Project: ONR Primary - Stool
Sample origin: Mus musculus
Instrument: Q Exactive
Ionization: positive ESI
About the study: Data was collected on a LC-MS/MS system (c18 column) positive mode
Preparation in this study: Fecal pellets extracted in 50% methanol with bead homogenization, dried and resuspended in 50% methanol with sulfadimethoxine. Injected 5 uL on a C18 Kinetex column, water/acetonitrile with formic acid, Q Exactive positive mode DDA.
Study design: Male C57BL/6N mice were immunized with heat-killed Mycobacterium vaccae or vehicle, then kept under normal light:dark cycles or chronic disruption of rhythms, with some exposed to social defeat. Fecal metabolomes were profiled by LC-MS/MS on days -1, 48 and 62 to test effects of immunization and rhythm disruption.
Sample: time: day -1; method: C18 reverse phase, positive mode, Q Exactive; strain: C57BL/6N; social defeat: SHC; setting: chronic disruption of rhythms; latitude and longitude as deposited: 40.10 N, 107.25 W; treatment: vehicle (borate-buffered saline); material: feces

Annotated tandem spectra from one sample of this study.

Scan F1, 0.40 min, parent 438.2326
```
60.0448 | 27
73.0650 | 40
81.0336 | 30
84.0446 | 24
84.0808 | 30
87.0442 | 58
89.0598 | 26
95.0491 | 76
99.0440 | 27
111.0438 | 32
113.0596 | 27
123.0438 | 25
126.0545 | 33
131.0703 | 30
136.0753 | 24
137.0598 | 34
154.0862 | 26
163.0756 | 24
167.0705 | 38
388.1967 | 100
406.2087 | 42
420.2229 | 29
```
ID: Unknown.

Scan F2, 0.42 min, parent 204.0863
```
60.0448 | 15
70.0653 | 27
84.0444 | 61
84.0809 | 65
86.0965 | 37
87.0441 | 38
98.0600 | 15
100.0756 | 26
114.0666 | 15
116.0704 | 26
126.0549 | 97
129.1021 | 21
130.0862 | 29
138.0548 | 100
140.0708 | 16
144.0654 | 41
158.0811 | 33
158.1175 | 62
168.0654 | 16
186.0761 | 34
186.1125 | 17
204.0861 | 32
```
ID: Ion formula C8H14NO5+; adduct and structure open. Estimated probability 0.99.
Assigned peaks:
  60.0448: C2H6NO+
  70.0653: C4H8N+
  84.0444: C4H6NO+
  84.0809: C5H10N+
  86.0965: C5H12N+
  87.0441: C4H7O2+
  98.0600: C5H8NO+
  100.0756: C5H10NO+
  116.0704: C5H10NO2+ (loss of C3H4O3)
  126.0549: C6H8NO2+ (loss of C2H6O3)
  130.0862: C6H12NO2+ (loss of C2H2O3)
  138.0548: C7H8NO2+ (loss of CH6O3)
  140.0708: C7H10NO2+ (loss of CH2O2 + H2O)
  144.0654: C6H10NO3+ (loss of C2H4O2)
  158.0811: C7H12NO3+ (loss of CH2O2)
  168.0654: C8H10NO3+ (loss of 2 H2O)
  186.0761: C8H12NO4+ (loss of H2O)
  204.0861: precursor

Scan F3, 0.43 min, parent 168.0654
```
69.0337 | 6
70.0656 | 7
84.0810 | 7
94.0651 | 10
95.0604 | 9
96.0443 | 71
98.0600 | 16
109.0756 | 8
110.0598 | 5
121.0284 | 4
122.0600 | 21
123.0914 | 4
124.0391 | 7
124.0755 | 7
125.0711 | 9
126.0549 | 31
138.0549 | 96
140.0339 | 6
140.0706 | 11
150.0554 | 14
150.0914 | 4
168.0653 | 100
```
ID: Ion formula C8H10NO3+; adduct and structure open. Estimated probability 1.00. May be an in-source fragment of F2.
Assigned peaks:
  69.0337: C4H5O+ (loss of C4H5NO2)
  70.0656: C4H8N+ (loss of C4H2O3)
  84.0810: C5H10N+ (loss of C3O3)
  94.0651: C6H8N+ (loss of C2H2O3)
  96.0443: C5H6NO+ (loss of C3H4O2)
  98.0600: C5H8NO+ (loss of C3H2O2)
  110.0598: C6H8NO+ (loss of C2H2O2)
  121.0284: C7H5O2+ (loss of CH5NO)
  122.0600: C7H8NO+ (loss of CH2O2)
  124.0391: C6H6NO2+ (loss of C2H4O)
  124.0755: C7H10NO+ (loss of CO2)
  126.0549: C6H8NO2+ (loss of C2H2O)
  138.0549: C7H8NO2+ (loss of CH2O)
  140.0339: C6H6NO3+ (loss of C2H4)
  140.0706: C7H10NO2+ (loss of CO)
  150.0554: C8H8NO2+ (loss of H2O)
  168.0653: precursor

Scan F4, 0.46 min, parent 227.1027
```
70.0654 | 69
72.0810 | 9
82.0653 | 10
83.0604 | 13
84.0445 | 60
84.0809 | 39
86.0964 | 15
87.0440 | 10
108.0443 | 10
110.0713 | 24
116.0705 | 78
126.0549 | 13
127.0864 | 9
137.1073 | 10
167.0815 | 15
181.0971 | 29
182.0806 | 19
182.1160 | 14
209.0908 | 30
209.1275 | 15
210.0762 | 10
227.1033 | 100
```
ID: Ion formula C10H15N2O4+; adduct and structure open. Likely class: Carboxylic acids and derivatives. Estimated probability 1.00.
Assigned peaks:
  70.0654: C4H8N+
  72.0810: C4H10N+
  82.0653: C5H8N+
  83.0604: C4H7N2+
  84.0445: C4H6NO+
  84.0809: C5H10N+
  86.0964: C5H12N+
  87.0440: C4H7O2+
  108.0443: C6H6NO+
  116.0705: C5H10NO2+
  126.0549: C6H8NO2+
  127.0864: C6H11N2O+
  137.1073: C8H13N2+ (loss of C2H2O4)
  167.0815: C8H11N2O2+ (loss of C2H4O2)
  181.0971: C9H13N2O2+ (loss of CH2O2)
  182.0806: C9H12NO3+ (loss of CH3NO)
  210.0762: C10H12NO4+ (loss of NH3)
  227.1033: precursor

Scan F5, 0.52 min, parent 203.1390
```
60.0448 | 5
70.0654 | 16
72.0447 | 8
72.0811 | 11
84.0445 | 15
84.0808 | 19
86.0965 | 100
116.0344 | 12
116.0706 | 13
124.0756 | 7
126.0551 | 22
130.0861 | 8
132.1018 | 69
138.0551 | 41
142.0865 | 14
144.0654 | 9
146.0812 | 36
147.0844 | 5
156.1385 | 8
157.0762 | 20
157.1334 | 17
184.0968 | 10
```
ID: Likely formula C9H18N2O3 ([M+H]+, ion C9H19N2O3+). Likely class: Carboxylic acids and derivatives. Estimated probability 0.94.
Assigned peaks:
  60.0448: C2H6NO+
  70.0654: C4H8N+
  72.0447: C3H6NO+
  72.0811: C4H10N+
  84.0445: C4H6NO+
  84.0808: C5H10N+
  86.0965: C5H12N+
  116.0344: C4H6NO3+ (loss of C5H13N)
  116.0706: C5H10NO2+ (loss of C4H9NO)
  124.0756: C7H10NO+ (loss of C2H9NO2)
  126.0551: C6H8NO2+ (loss of C3H11NO)
  130.0861: C6H12NO2+ (loss of C3H7NO)
  132.1018: C6H14NO2+ (loss of C3H5NO)
  142.0865: C7H12NO2+ (loss of C2H7NO)
  144.0654: C6H10NO3+ (loss of C3H9N)
  146.0812: C6H12NO3+ (loss of C3H7N)
  157.1334: C8H17N2O+ (loss of CH2O2)
